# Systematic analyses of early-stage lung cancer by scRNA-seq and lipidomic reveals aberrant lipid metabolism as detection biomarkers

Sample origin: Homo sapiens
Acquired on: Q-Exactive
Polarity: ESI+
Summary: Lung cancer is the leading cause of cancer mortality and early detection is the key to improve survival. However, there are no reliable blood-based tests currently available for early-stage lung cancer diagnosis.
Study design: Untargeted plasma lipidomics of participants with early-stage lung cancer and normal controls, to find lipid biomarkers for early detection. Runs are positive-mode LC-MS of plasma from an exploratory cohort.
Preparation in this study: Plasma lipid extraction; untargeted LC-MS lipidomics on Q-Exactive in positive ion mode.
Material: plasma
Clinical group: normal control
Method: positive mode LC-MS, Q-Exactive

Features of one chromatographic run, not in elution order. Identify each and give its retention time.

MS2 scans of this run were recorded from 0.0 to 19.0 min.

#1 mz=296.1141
55.019	364	C3H3O+
59.061	97
87.045	42	C4H7O2+
89.061	89	C4H9O2+
103.040	186	C4H7O3+
123.056	51
133.065	65	C9H9O+
158.061	447	C10H8NO+
159.064	51
164.094	44	C6H14NO4+
186.056	324	C11H8NO2+
202.087	51	C12H12NO2+ (C2H6O4 lost)
204.067	73	C11H10NO3+ (C3H8O3 lost)
211.033	157
214.051	78	C12H8NO3+ (C2H10O3 lost)
218.082	111	C12H12NO3+ (C2H6O3 lost)
246.077	999	C13H12NO4+ (CH6O2 lost)
247.080	119
254.039	106
264.088	46	C13H14NO5+ (CH4O lost)
278.103	41	C14H16NO5+ (H2O lost)
Annotation: Likely formula C14H17NO6 ([M+H]+, ion C14H18NO6+). Retention 1.7 min.

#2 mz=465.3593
59.061	327
67.055	128	C5H7+
71.086	571	C5H11+
81.071	396	C6H9+
88.113	140
89.060	290
91.933	129
95.086	303	C7H11+
99.081	348	C6H11O+
105.071	241	C8H9+
107.086	245	C8H11+
109.102	141	C8H13+
119.086	288	C9H11+
133.102	144	C10H13+
189.032	226
305.247	121
315.233	233
401.341	227	C27H45O2+ (CH2O2 + H2O lost)
411.328	457	C28H43O2+ (3 H2O lost)
429.338	999	C28H45O3+ (2 H2O lost)
430.339	240
447.348	647	C28H47O4+ (H2O lost)
Annotation: Ion formula C28H49O5+; adduct and structure open. Retention 4.1 min.

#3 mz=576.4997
59.061	213
67.055	548	C5H7+
69.071	170	C5H9+
73.029	79	C3H5O2+
81.071	999	C6H9+
83.086	108	C6H11+
88.113	96
91.930	201
93.070	80	C7H9+
95.086	790	C7H11+
107.086	168	C8H11+
109.102	314	C8H13+
119.086	59	C9H11+
121.102	69	C9H13+
123.117	188	C9H15+
137.133	93	C10H17+
145.101	60
149.134	65	C11H17+
173.133	84	C13H17+
279.233	863	C18H31O2+
447.349	93	C28H47O4+
559.470	426
Annotation: Ion formula probably C36H66NO4+. Retention 10.8 min.

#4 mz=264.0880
55.019	499	C3H3O+
86.097	95
119.050	115	C8H7O+
130.066	106	C9H8N+
132.139	573
144.045	58	C9H6NO+
146.061	274	C9H8NO+
149.024	79	C8H5O3+
158.061	999	C10H8NO+
159.064	87
160.076	129	C10H10NO+
162.056	57	C9H8NO2+
171.055	63
186.056	450	C11H8NO2+ (C2H6O3 lost)
188.072	68	C11H10NO2+ (C2H4O3 lost)
190.051	58	C10H8NO3+ (C3H6O2 lost)
204.066	228	C11H10NO3+ (C2H4O2 lost)
214.051	129	C12H8NO3+ (CH6O2 lost)
218.082	100	C12H12NO3+ (CH2O2 lost)
219.174	75
246.077	938	C13H12NO4+ (H2O lost)
247.080	116
Annotation: Likely formula C13H13NO5 ([M+H]+, ion C13H14NO5+). Retention 1.9 min.

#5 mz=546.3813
55.019	98	C3H3O+
57.071	144	C4H9+
59.061	271
71.086	203	C5H11+
81.071	103	C6H9+
85.102	105	C6H13+
88.113	42	C5H14N+
95.086	105	C7H11+
102.128	217	C6H16N+
109.102	85	C8H13+
118.066	305	C8H8N+
129.055	90	C6H9O3+
160.076	999	C10H10NO+
188.071	778	C11H10NO2+
189.074	75
341.306	335	C21H41O3+
395.316	431	C24H43O4+
396.321	42
528.371	775	C32H50NO5+ (H2O lost)
529.371	245
Annotation: Precursor ion composition C32H52NO6+; no structure assigned. Retention 7.1 min.

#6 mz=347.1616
59.061	999	C2H7N2+
85.029	58	C4H5O2+
88.113	246	C5H14N+
97.066	57	C6H9O+
99.045	66	C5H7O2+
113.061	69	C6H9O2+
210.092	63	C14H12NO+
213.103	76	C13H13N2O+
226.074	124	C10H12NO5+
227.118	169	C14H15N2O+
229.098	88	C13H13N2O2+
240.090	146	C11H14NO5+
241.098	508	C14H13N2O2+
242.101	61
255.113	717	C15H15N2O2+ (C3H8O3 lost)
256.117	120
283.109	673	C16H15N2O3+ (C2H8O2 lost)
284.112	115
297.125	218	C17H17N2O3+ (CH6O2 lost)
315.135	489	C17H19N2O4+ (CH4O lost)
316.138	90
347.162	87	precursor
Annotation: Likely formula C18H22N2O5 ([M+H]+, ion C18H23N2O5+). Retention 1.9 min.
